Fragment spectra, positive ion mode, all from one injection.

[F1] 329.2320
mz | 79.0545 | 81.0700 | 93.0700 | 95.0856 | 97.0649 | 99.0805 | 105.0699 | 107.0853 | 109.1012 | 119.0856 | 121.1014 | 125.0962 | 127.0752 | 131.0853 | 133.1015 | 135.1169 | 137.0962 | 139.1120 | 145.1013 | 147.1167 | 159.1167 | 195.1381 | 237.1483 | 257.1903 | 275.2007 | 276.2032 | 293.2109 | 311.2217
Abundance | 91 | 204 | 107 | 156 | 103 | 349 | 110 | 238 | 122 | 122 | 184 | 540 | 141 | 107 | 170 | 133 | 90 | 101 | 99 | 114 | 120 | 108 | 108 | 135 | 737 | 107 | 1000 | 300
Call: Peaks explained: 293.2109 C18H29O3+, 275.2007 C18H27O2+. The ion is C18H33O5+. Likely class: Fatty Acyls. Eluted at 4.0 min.

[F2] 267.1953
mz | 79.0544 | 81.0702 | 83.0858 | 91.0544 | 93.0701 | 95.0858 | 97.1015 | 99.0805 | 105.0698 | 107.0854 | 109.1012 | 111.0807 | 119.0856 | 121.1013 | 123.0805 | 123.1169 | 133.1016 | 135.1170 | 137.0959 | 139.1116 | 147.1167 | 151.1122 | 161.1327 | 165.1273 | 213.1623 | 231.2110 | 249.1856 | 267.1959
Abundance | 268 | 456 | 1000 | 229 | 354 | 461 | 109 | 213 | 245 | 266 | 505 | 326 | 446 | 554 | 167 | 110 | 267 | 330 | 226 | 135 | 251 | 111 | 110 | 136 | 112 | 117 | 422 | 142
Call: Fragments: 121.1013 C9H13+, 83.0858 C6H11+. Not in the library, but it fragments like b-Caryophyllene oxide (C=C1CCC2OC2(C)CCC2C1CC2(C)C) offset by +46.0055 = +CH2O2. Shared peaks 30, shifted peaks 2. Likely C16H26O3, observed as [M+H]+. Treat the relationship as a lead only. Eluted at 3.9 min.

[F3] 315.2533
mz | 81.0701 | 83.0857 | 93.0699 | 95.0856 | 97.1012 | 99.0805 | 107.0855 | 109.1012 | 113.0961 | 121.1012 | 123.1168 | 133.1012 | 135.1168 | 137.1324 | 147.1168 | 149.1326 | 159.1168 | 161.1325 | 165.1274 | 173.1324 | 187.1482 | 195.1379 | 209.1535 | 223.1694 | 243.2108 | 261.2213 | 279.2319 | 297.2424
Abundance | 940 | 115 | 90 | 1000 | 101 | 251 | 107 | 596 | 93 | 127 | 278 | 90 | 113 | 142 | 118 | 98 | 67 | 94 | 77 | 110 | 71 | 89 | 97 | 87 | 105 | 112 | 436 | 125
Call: Ion C18H35O4+, likely [M+H]+ of C18H34O4; structure open. Eluted at 4.0 min.
Chance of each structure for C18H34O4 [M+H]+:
- 0.10 18-hydroxy-(9,10)-epoxy-octadecanoate, O=C(O)CCCCCCCC1OC1CCCCCCCCO
- 0.90 none of these

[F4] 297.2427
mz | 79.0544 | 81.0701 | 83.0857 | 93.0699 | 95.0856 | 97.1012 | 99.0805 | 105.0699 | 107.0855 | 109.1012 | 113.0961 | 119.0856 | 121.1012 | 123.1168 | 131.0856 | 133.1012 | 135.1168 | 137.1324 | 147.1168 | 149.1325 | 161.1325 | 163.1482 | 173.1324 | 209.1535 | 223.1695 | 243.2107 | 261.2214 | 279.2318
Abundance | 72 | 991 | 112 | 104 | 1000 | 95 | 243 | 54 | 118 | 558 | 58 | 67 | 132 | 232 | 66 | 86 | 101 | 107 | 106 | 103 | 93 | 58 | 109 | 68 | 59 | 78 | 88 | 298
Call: Peaks explained: 279.2318 C18H31O2+, 123.1168 C9H15+, 109.1012 C8H13+, 99.0805 C6H11O+, 95.0856 C7H11+, 81.0701 C6H9+. The ion is C18H33O3+. Eluted at 4.0 min.

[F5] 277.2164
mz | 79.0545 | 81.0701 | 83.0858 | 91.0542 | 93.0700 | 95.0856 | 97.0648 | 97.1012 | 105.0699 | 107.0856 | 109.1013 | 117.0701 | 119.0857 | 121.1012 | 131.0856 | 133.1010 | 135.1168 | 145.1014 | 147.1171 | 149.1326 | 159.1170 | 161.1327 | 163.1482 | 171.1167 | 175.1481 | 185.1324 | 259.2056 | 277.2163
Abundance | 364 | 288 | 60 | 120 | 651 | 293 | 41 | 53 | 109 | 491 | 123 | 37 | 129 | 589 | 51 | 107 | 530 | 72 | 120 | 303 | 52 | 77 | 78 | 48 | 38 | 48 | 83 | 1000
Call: The ion is C18H29O2+. Eluted at 4.0 min.

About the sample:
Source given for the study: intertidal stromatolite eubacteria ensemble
Acquired on: Q Exactive
Preparation in this study: Dried or wet substrate cores extracted with 100% methanol; reverse-phase C18 LC-MS/MS on Q Exactive, positive ESI.
Core depth: bottom
Time: day 2
Method: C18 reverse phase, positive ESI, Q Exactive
Setting: Middle of pool
Material: stromatolite substrate core
Extract: methanol (100%)
Dataset: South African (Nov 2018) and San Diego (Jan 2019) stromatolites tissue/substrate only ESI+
